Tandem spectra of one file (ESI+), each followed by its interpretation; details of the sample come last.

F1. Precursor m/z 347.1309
167.0687:3[C7H12NaO3+ (loss of C6H12O6)] 185.0783:19[C7H14NaO4+ (loss of C6H10O5)] 203.0532:9[C6H12NaO6+ (loss of C7H12O3)] 285.1310:7[C12H22NaO6+ (loss of CH2O3)] 301.1255:42[C12H22NaO7+ (loss of CH2O2)] 347.1307:100[precursor]
Assignment: Likely formula C13H24O9 ([M+Na]+, ion C13H24NaO9+). (p = 0.99). RT = 2.4 min.
Candidates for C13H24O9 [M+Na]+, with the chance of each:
- O=C(O)C(O)CCCCCOC1OC(CO)C(O)C(O)C1O (in silico) 11%
- not listed 89%

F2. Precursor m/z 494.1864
85.0290:100[C4H5O2+] 91.0394:8[C3H7O3+] 95.0131:4[C5H3O2+] 96.0925:4 97.0288:38[C5H5O2+] 99.0445:8[C5H7O2+] 109.0288:10[C6H5O2+] 121.0652:23[C8H9O+] 127.0392:59[C6H7O3+] 127.9909:4 141.0183:73[C6H5O4+] 145.0494:73[C6H9O4+] 157.8816:3 159.0293:17[C6H7O5+] 159.9207:4 163.0601:18[C6H11O5+] 187.0753:7[C12H11O2+] 205.0863:5[C12H13O3+] 281.8807:4 309.2291:4 321.0812:8[C12H17O10+ (loss of C8H15NO3)] 458.1428:4
Assignment: Likely formula C20H28O13 ([M+NH4]+, ion C20H32NO13+). Class: Organooxygen compounds. (p = 1.00). RT = 2.4 min

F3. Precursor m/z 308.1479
85.0289:2[C4H5O2+] 87.0446:16[C4H7O2+] 91.0546:4[C7H7+] 93.0703:17[C7H9+] 95.0496:1[C6H7O+] 95.0863:1 111.0806:3[C7H11O+ (loss of C9H11NO4)] 158.0599:12[C10H8NO+ (loss of C6H14O4)] 190.0861:25[C11H12NO2+ (loss of C5H10O3)] 192.1021:2[C11H14NO2+ (loss of C5H8O3)] 222.1124:23[C12H16NO3+ (loss of C4H6O2)] 246.1128:3[C14H16NO3+ (loss of C2H6O2)] 247.0572:4 248.0919:1 260.0921:3[C14H14NO4+ (loss of C2H8O)] 276.1226:6[C15H18NO4+ (loss of CH4O)] 277.0947:2 278.0717:1 278.1028:6[C14H16NO5+ (loss of C2H6)] 278.1360:1 293.0895:1 308.1492:100[precursor]
Assignment: The ion is C16H22NO5+. (p = 0.99). RT = 2.5 min

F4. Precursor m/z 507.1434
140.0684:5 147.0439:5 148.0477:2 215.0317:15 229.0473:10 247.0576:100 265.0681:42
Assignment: No confident match or formula. RT = 2.4 min

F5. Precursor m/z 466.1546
85.0289:28[C4H5O2+] 87.0446:46[C4H7O2+] 97.0288:77[C5H5O2+] 99.0447:3 111.0442:2 115.0392:100[C5H7O3+] 127.0390:7[C6H7O3+] 133.0495:57[C5H9O4+] 137.0233:28[C7H5O3+] 145.0495:7[C6H9O4+] 150.0761:20[C5H12NO4+] 155.0337:86[C7H7O4+] 169.0491:2
Assignment: The ion is C18H28NO13+. (p = 1.00). RT = 2.5 min

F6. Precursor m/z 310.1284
113.0600:3 144.0807:3 172.0753:2 204.1018:5[C12H14NO2+ (loss of C3H6O4)] 216.0656:2 248.0916:32[C13H14NO4+ (loss of C2H6O2)] 248.1279:3 266.1021:98[C13H16NO5+ (loss of C2H4O)] 292.1183:5[C15H18NO5+ (loss of H2O)] 310.1282:100[precursor]
Assignment: The ion is C15H20NO6+. (p = 0.96). RT = 2.3 min.
Candidates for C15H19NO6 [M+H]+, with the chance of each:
- methyl 2-amino-3,4-bis(1,3-dioxolan-2-yl)-6-methylbenzoate, COC(=O)c1c(C)cc(C2OCCO2)c(C2OCCO2)c1N 9%
- CCC1(O)c2cc3n(c(=O)c2COC1O)CCC31OCCO1 3%
- not listed 88%

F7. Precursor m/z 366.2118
79.0547:7[C6H7+] 81.0704:85[C6H9+] 83.0496:34[C5H7O+] 85.0289:20[C4H5O2+] 91.0547:16[C7H7+] 93.0703:100[C7H9+] 95.0495:37[C6H7O+] 95.0859:16[C7H11+] 97.0287:6[C5H5O2+] 97.0651:4[C6H9O+] 105.0702:30[C8H9+] 107.0858:51[C8H11+] 109.0650:10[C7H9O+] 109.1014:20[C8H13+] 121.1013:10[C9H13+] 123.0806:13[C8H11O+] 123.1169:71[C9H15+] 127.0390:8[C6H7O3+] 133.1012:69[C10H13+] 135.1167:5[C10H15+] 145.0494:8[C6H9O4+] 151.1116:30[C10H15O+]
Assignment: Likely formula C16H28O8 ([M+NH4]+, ion C16H32NO8+). (p = 0.99). RT = 2.7 min

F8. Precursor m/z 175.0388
91.0547:67[C7H7+ (loss of C3O3)] 113.0600:6 119.0493:39[C8H7O+ (loss of C2O2)] 147.0439:100[C9H7O2+ (loss of CO)] 165.0547:2 175.0388:18[precursor]
Assignment: The ion is C10H7O3+. (p = 1.00). RT = 2.5 min

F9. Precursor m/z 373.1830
191.0696:1 192.0745:1 193.1204:2[C10H18NaO2+ (loss of C6H12O6)] 195.1355:16[C10H20NaO2+ (loss of C6H10O6)] 201.0368:29[C6H10NaO6+ (loss of C10H20O2)] 203.0524:7[C6H12NaO6+ (loss of C10H18O2)] 211.0956:1 281.0278:1 329.1212:1 373.1832:100[precursor]
Assignment: Likely formula C16H30O8 ([M+Na]+, ion C16H30NaO8+). Class: Fatty Acyls. (p = 1.00). RT = 2.6 min

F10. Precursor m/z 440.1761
85.0289:3 109.0649:8[C7H9O+] 123.0441:5[C7H7O2+] 137.0596:10[C8H9O2+] 147.0439:9[C9H7O2+] 149.0595:3 151.0388:3 165.0545:31[C9H9O3+] 175.0388:69[C10H7O3+] 193.0494:100[C10H9O4+] 207.0650:21[C11H11O4+] 211.0599:13[C10H11O5+] 225.0755:57[C11H13O5+] 243.0861:27[C11H15O6+ (loss of C6H15NO6)] 405.1371:2
Assignment: Likely formula C17H26O12 ([M+NH4]+, ion C17H30NO12+). Class: Prenol lipids. (p = 1.00). RT = 2.6 min.
Candidates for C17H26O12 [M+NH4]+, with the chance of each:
- Lamiide, COC(=O)C1=COC(OC2OC(CO)C(O)C(O)C2O)C2C1(O)CC(O)C2(C)O 15%
- COC(=O)C1=COC(OC2OC(CO)C(O)C(O)C2O)C2C(C)(O)CC(O)C12O 5%
- COC(=O)C1=COC(OC2OC(CO)C(O)C(O)C2O)C2C(C)C(O)C(O)C12O 3%
- not listed 77%

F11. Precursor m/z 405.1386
85.0289:4[C4H5O2+] 91.0546:2[C7H7+] 109.0650:8[C7H9O+] 119.0492:3[C8H7O+] 121.0650:2[C8H9O+] 123.0441:7[C7H7O2+] 137.0597:11[C8H9O2+] 147.0440:10[C9H7O2+] 149.0594:2[C9H9O2+] 151.0390:3[C8H7O3+] 165.0545:32[C9H9O3+] 175.0389:100[C10H7O3+] 193.0495:100[C10H9O4+] 207.0650:12[C11H11O4+ (loss of C6H14O7)] 211.0599:7[C10H11O5+ (loss of C7H14O6)] 225.0756:32[C11H13O5+ (loss of C6H12O6)] 243.0862:5[C11H15O6+ (loss of C6H10O5)]
Assignment: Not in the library, but it fragments like 6beta-hydroxyloganin (COC(=O)C1=COC(OC2OC(CO)C(O)C(O)C2O)C2C(C)C(O)C(O)C12) offset by -2.0157 = -H2. So [M+H]+ of C17H24O11. The scaffold is a hypothesis. RT = 2.6 min

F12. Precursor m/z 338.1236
85.0289:16[C4H5O2+] 130.0651:1 131.0339:2 148.0758:2 158.0602:12[C10H8NO+ (loss of C6H12O6)] 176.0710:2[C10H10NO2+ (loss of C6H10O5)] 190.0860:16[C11H12NO2+ (loss of C5H8O5)] 208.0967:52[C11H14NO3+ (loss of C5H6O4)] 213.8453:1 232.9931:1 309.8564:2 320.1131:2 338.1235:100[precursor]
Assignment: The ion is C16H20NO7+. (p = 1.00). RT = 2.1 min

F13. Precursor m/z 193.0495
79.0548:5[C6H7+ (loss of C4H2O4)] 81.0704:11 91.0546:9[C7H7+ (loss of C3H2O4)] 95.0495:4[C6H7O+ (loss of C4H2O3)] 105.0701:4[C8H9+ (loss of C2O4)] 109.0650:32[C7H9O+ (loss of C3O3)] 119.0493:10[C8H7O+ (loss of C2H2O3)] 121.0649:9[C8H9O+ (loss of C2O3)] 123.0441:7[C7H7O2+ (loss of C3H2O2)] 133.0648:5 137.0596:36[C8H9O2+ (loss of C2O2)] 147.0439:13[C9H7O2+ (loss of CH2O2)] 161.0600:5 165.0545:94[C9H9O3+ (loss of CO)] 175.0388:6[C10H7O3+ (loss of H2O)] 193.0494:100[precursor]
Assignment: The ion is C10H9O4+. Possibly formed in the source. (p = 1.00). RT = 2.7 min

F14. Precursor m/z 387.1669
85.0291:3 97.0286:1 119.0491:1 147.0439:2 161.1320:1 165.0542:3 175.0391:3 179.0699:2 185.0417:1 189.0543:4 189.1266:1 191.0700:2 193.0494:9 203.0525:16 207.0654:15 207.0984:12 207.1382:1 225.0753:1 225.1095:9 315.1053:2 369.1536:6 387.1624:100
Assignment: Not annotated. RT = 2.7 min

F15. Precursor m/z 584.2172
85.0290:33[C4H5O2+] 91.0394:4 97.0287:8[C5H5O2+] 109.0653:8[C7H9O+] 123.0443:3 127.0392:11[C6H7O3+] 137.0595:25[C8H9O2+] 145.0497:19[C6H9O4+] 147.0436:16[C9H7O2+] 155.0704:3 163.0607:4 165.0545:55[C9H9O3+] 175.0391:15[C10H7O3+] 179.0704:13[C10H11O3+] 183.0651:5[C9H11O4+] 189.0544:29[C11H9O3+] 193.0493:50[C10H9O4+] 207.0652:100[C11H11O4+] 211.0603:4 211.0967:7[C11H15O4+] 225.0751:41[C11H13O5+] 325.1002:4
Assignment: Likely formula C23H34O16 ([M+NH4]+, ion C23H38NO16+). Class: Prenol lipids. (p = 0.99). RT = 2.6 min

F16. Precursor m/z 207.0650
91.0547:9[C7H7+ (loss of C4H4O4)] 95.0859:2 113.0962:1 119.0493:8[C8H7O+ (loss of C3H4O3)] 135.0803:4[C9H11O+ (loss of C2O3)] 147.0439:46[C9H7O2+ (loss of C2H4O2)] 148.0518:5 151.0753:4[C9H11O2+ (loss of C2O2)] 165.0544:5[C9H9O3+ (loss of C2H2O)] 175.0388:53[C10H7O3+ (loss of CH4O)] 179.0701:18[C10H11O3+ (loss of CO)] 189.0544:15[C11H9O3+ (loss of H2O)] 192.0413:1 193.0494:12[C10H9O4+ (loss of CH2)] 207.0650:100[precursor]
Assignment: The ion is C11H11O4+. (p = 1.00). RT = 2.6 min

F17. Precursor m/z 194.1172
81.0706:1 92.0581:1 95.0497:1 98.0606:1 107.0495:5[C7H7O+ (loss of C4H9NO)] 110.0682:3 134.0596:2 135.0441:60[C8H7O2+ (loss of C3H9N)] 138.0632:5 141.9699:2 148.0473:2 162.0543:2 166.0583:16 176.0337:11 176.0697:1 194.1174:100[precursor]
Assignment: The ion is C11H16NO2+. (p = 0.95). RT = 2.3 min

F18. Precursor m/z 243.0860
91.0546:6[C7H7+ (loss of C4H8O6)] 95.0495:7[C6H7O+ (loss of C5H8O5)] 109.0650:18[C7H9O+ (loss of C4H6O5)] 119.0493:7[C8H7O+ (loss of C3H8O5)] 121.0649:3 123.0441:18[C7H7O2+ (loss of C4H8O4)] 133.0283:5[C8H5O2+ (loss of C3H10O4)] 137.0596:20[C8H9O2+ (loss of C3H6O4)] 140.0467:14[C7H8O3+•] 147.0439:24[C9H7O2+ (loss of C2H8O4)] 149.0596:6[C9H9O2+ (loss of C2H6O4)] 151.0388:7[C8H7O3+ (loss of C3H8O3)] 155.0701:16[C8H11O3+ (loss of C3H4O3)] 165.0545:38[C9H9O3+ (loss of C2H6O3)] 175.0388:100[C10H7O3+ (loss of CH8O3)] 179.0700:13[C10H11O3+ (loss of CH2O2 + H2O)] 181.0493:11[C9H9O4+ (loss of C2H6O2)] 193.0494:65[C10H9O4+ (loss of CH6O2)] 207.0650:39[C11H11O4+ (loss of 2 H2O)] 211.0599:14[C10H11O5+ (loss of CH4O)] 225.0754:5[C11H13O5+ (loss of H2O)] 243.0859:8[precursor]
Assignment: The ion is C11H15O6+. (p = 1.00). RT = 2.5 min

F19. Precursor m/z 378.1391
85.0289:11[C4H5O2+] 95.0496:10[C6H7O+] 97.0290:4 103.0546:4 123.0441:16[C7H7O2+] 127.0394:2 135.0808:2 140.0468:77[C7H8O3+•] 145.0492:4[C6H9O4+] 155.0702:94[C8H11O3+] 163.0753:3 167.0343:3 180.0863:5[C6H14NO5+ (loss of C9H10O5)] 181.0494:12[C9H9O4+ (loss of C6H15NO6)] 181.0863:3 199.0600:100[C9H11O5+ (loss of C6H13NO5)]
Assignment: Glucosyringic acid, COc1cc(C(=O)O)cc(OC)c1OC1OC(CO)C(O)C(O)C1O or a close isomer (C15H20O10, [M+NH4]+). Class: Tannins. (p = 0.94). RT = 2.4 min.
Candidates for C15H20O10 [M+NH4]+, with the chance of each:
- Glucosyringic acid, COc1cc(C(=O)O)cc(OC)c1OC1OC(CO)C(O)C(O)C1O 40%
- Benzoic acid + 1O, 2MeO, O-Hex, COc1cc(C(=O)OC2OC(CO)C(O)C(O)C2O)cc(OC)c1O 12%
- not listed 48%

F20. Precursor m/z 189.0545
103.0545:1 118.0416:1 129.0336:24[C9H5O+ (loss of C2H4O2)] 131.0492:3[C9H7O+ (loss of C2H2O2)] 146.0362:1 161.0596:10[C10H9O2+ (loss of CO)] 189.0545:100[precursor]
Assignment: The ion is C11H9O3+. (p = 1.00). RT = 2.5 min

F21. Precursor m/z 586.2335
85.0289:8[C4H5O2+] 91.0395:6[C3H7O3+] 97.0288:5[C5H5O2+] 127.0390:6[C6H7O3+] 145.0494:7[C6H9O4+] 149.0597:9[C9H9O2+] 163.0600:5[C6H11O5+] 177.0546:24[C10H9O3+] 191.0702:22[C11H11O3+] 195.0651:15[C10H11O4+] 209.0807:100[C11H13O4+]
Assignment: Likely formula C23H36O16 ([M+NH4]+, ion C23H40NO16+). Class: Prenol lipids. (p = 0.99). RT = 2.7 min.
Candidates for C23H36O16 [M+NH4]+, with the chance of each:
- COC(=O)C1=COC(OC2OC(COC3OC(CO)C(O)C(O)C3O)C(O)C(O)C2O)C2C(C)(O)CCC12O 12%
- COC(=O)C1=COC(OC2OC(COC3OC(CO)C(O)C(O)C3O)C(O)C(O)C2O)C2C(C)C(O)CC12O 6%
- not listed 82%

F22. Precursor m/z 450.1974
91.0546:5[C7H7+] 119.0493:12[C8H7O+] 147.0440:42[C9H7O2+] 151.0754:6[C9H11O2+] 165.0547:12[C9H9O3+] 175.0389:47[C10H7O3+] 179.0701:4 189.0545:100[C11H9O3+] 193.0496:7[C10H9O4+] 207.0651:39[C11H11O4+] 225.0756:26[C11H13O5+]
Assignment: Likely formula C19H28O11 ([M+NH4]+, ion C19H32NO11+). Class: Prenol lipids. (p = 0.99). RT = 2.5 min.
Candidates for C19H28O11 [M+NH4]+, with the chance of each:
- CCOC1C=C(CO)C2C(OC3OC(CO)C(O)C(O)C3O)OC=C(C(=O)OC)C12 50%
- CCOC1C=C(C)C2C(OC3OC(CO)C(O)C(O)C3O)OC=C(C(=O)OC)C12O 14%
- CC=C1C(OC2OC(CO)C(O)C(O)C2O)OC=C(C(=O)OC)C1CC(=O)OCC 6%
- not listed 30%

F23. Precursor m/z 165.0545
79.0548:11[C6H7+ (loss of C3H2O3)] 81.0704:21[C6H9+ (loss of C3O3)] 91.0547:20[C7H7+ (loss of C2H2O3)] 93.0705:2 94.0416:2 95.0496:10[C6H7O+ (loss of C3H2O2)] 105.0702:7 107.0495:4 109.0651:80[C7H9O+ (loss of C2O2)] 119.0494:13[C8H7O+ (loss of CH2O2)] 119.0856:4 123.0442:8[C7H7O2+ (loss of C2H2O)] 133.0649:2 137.0597:100[C8H9O2+ (loss of CO)] 147.0440:7[C9H7O2+ (loss of H2O)] 147.0803:2 165.0545:52[precursor]
Assignment: The ion is C9H9O3+. Possibly formed in the source. (p = 1.00). RT = 2.7 min

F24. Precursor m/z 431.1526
86.0968:2 147.0412:12[C7H8NaO2+] 195.1376:3[C12H19O2+] 203.0524:29[C6H12NaO6+] 207.0644:7 229.1574:3[C14H22NaO+] 233.0782:27[C11H14NaO4+ (loss of C6H14O7)] 251.0886:49[C11H16NaO5+ (loss of C6H12O6)] 357.1170:3[C14H22NaO9+ (loss of C3H6O2)] 431.1517:100[precursor]
Assignment: Likely formula C17H28O11 ([M+Na]+, ion C17H28NaO11+). Class: Prenol lipids. (p = 0.98). RT = 2.5 min

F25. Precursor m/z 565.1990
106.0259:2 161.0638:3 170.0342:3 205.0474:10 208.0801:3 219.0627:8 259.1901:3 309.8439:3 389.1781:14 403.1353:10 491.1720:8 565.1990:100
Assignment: Not annotated. RT = 2.6 min

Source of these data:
Source: Stachytarpheta cayennensis
MS platform: Q Exactive
Sample metadata: extract: methanol-water (4:1); method: C18 reverse phase, positive mode, Q Exactive; material: plant; latitude and longitude as deposited: 21.62 N, 158.02 W
Title: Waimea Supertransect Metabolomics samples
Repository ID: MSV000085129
